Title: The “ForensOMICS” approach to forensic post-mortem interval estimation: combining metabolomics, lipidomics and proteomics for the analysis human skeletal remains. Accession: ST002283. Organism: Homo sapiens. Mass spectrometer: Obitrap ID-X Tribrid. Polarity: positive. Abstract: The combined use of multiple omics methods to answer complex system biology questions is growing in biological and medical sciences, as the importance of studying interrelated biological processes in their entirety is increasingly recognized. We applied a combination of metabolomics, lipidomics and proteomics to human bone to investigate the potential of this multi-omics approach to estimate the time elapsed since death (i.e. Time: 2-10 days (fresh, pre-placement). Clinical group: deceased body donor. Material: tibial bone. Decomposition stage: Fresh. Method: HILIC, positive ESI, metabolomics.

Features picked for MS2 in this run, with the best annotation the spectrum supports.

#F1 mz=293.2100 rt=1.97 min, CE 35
67.0538 51 C5H7+
69.0694 43 C5H9+
79.0538 58 C6H7+
81.0694 74 C6H9+
91.0538 46 C7H7+
93.0694 87 C7H9+
95.0486 42 C6H7O+
95.0851 88 C7H11+
105.0693 60 C8H9+
107.0850 50 C8H11+
109.1006 42 C8H13+
119.0850 51 C9H11+
123.0799 52 C8H11O+
131.0849 47 C10H11+
145.1003 40 C11H13+
151.1112 66 C10H15O+
275.1995 100 C18H27O2+ (loss of H2O)
293.2100 70 C18H29O3+ precursor
-> The ion is C18H29O3+. (p = 1.00)

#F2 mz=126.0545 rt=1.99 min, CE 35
53.0382 9 C4H5+ (loss of C2H3NO2)
54.0335 4 C3H4N+ (loss of C3H4O2)
55.0175 2 C3H3O+ (loss of C3H5NO)
55.0541 2 C4H7+ (loss of C2HNO2)
56.0491 7 C3H6N+ (loss of C3H2O2)
57.0331 2 C3H5O+ (loss of C3H3NO)
68.9968 1 C3HO2+ (loss of C3H7N)
70.0647 4 C4H8N+ (loss of C2O2)
71.0124 8 C3H3O2+ (loss of C3H5N)
80.0490 4 C5H6N+ (loss of CH2O2)
81.0330 7 C5H5O+ (loss of CH3NO)
87.9870 1
98.0594 2 C5H8NO+ (loss of CO)
108.0438 4 C6H6NO+ (loss of H2O)
109.0280 1 C6H5O2+ (loss of NH3)
126.0543 100 C6H8NO2+ precursor
-> Ion C6H8NO2+, likely [M+H]+ of C6H7NO2; structure open. (p = 0.99).
Possible structures for C6H7NO2 [M+H]+ (probability): 2-methyl-4H-1,4-oxazepin-5-one, CC1=CNC(=O)C=CO1: 0.06 | Cc1occc(=O)c1N (in silico): 0.04 | Cc1c(N)occc1=O (in silico): 0.03 | none of these: 0.87

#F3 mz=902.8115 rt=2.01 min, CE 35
95.0849 5 C7H11+
121.1003 4
265.2512 3
601.5163 7 C39H69O4+
603.5320 100 C39H71O4+
605.5460 7 C39H73O4+
-> Lipid: TG 54:3 (C57H104O6, [M+NH4]+).

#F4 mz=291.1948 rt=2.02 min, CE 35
79.0539 69 C6H7+
81.0694 81 C6H9+
92.8862 49
93.0694 63 C7H9+
95.0482 44 C6H7O+
105.0693 90 C8H9+
107.0849 44 C8H11+
133.8731 46
172.8509 46
175.1476 55 C13H19+
183.0161 42
197.1650 50
217.8123 43
223.2081 49
235.2456 48
259.9769 46
273.1844 96 C18H25O2+ (loss of H2O)
291.1943 100 C18H27O3+ precursor
-> The ion is C18H27O3+. (p = 0.99).
Possible structures for C18H26O3 [M+H]+ (probability): oxabolone, CC12CCC3C4CCC(=O)C(O)=C4CCC3C1CCC2O: 0.13 | CC12CCCC1C1CCC3=C(O)C(=O)CC(O)C3C1CC2: 0.07 | none of these: 0.80

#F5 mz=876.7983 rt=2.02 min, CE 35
95.0850 6 C7H11+
97.1006 3
105.0692 8 C8H9+
109.1005 4
121.0641 5 C8H9O+
133.0853 7
265.2514 5 C18H33O+
269.1524 3
575.5028 5
576.5049 4
577.5168 100 C37H69O4+
603.5323 55 C39H71O4+
-> Lipid: TG 52:2 (C55H102O6, [M+NH4]+).
